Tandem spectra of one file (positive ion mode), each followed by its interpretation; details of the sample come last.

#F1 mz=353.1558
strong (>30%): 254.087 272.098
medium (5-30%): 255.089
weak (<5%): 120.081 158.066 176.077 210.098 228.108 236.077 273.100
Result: Unassigned. tR 0.5 min.

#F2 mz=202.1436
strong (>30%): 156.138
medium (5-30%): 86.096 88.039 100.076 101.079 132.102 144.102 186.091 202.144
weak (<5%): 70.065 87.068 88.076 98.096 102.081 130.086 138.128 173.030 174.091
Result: Ion C10H20NO3+, likely [M+H]+ of C10H19NO3; structure open. Class: Carboxylic acids and derivatives. (p = 0.95). tR 0.5 min.
Ranked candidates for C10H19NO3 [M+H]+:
  CC(=O)C(C)NC(CC(C)C)C(=O)O (in silico): 8%
  CCC(C)C(NC(C)C(C)=O)C(=O)O (in silico): 7%
  something else: 85%

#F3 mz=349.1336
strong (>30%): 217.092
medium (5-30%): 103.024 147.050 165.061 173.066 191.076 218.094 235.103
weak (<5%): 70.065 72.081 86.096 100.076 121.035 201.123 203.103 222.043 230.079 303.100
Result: Not annotated. tR 0.5 min.

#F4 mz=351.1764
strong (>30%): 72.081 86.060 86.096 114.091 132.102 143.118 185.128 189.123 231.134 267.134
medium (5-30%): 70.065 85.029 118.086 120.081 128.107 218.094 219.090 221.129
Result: Ion C14H27N2O8+, likely [M+H]+ of C14H26N2O8; structure open. (p = 0.95). tR 0.5 min.

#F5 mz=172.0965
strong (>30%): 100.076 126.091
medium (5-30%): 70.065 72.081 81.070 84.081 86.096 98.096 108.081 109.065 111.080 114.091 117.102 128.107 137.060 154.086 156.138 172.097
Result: Ion C8H14NO3+, likely [M+H]+ of C8H13NO3; structure open. (p = 0.91). tR 0.6 min.

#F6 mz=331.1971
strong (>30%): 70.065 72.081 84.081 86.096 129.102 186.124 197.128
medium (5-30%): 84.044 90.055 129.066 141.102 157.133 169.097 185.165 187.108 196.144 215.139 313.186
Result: Ion C14H27N4O5+, likely [M+H]+ of C14H26N4O5; structure open. (p = 0.94). tR 0.6 min.

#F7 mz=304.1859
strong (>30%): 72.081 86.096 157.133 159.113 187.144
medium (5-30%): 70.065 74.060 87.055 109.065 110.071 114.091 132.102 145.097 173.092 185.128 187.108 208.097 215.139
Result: Ion C13H26N3O5+, likely [M+H]+ of C13H25N3O5; structure open. Class: Polypeptides. (p = 0.98). tR 0.6 min.

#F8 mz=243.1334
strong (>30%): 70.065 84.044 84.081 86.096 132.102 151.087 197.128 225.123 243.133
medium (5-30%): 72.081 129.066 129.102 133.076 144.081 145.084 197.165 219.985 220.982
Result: Ion C11H19N2O4+, likely [M+H]+ of C11H18N2O4; structure open. (p = 0.82). tR 0.6 min.
Ranked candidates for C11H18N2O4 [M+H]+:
  3-(5-butan-2-yl-3,6-dioxopiperazin-2-yl)propanoic acid, CCC(C)C1NC(=O)C(CCC(=O)O)NC1=O: 6%
  CC(C)CC1NC(=O)C(CCC(=O)O)NC1=O: 4%
  PyroglutamylIsoleucine, CCC(C)C(NC(=O)C1CCC(=O)N1)C(=O)O: 3%
  something else: 87%

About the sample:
Species: Homo sapiens
Mass spectrometer: Q Exactive
Study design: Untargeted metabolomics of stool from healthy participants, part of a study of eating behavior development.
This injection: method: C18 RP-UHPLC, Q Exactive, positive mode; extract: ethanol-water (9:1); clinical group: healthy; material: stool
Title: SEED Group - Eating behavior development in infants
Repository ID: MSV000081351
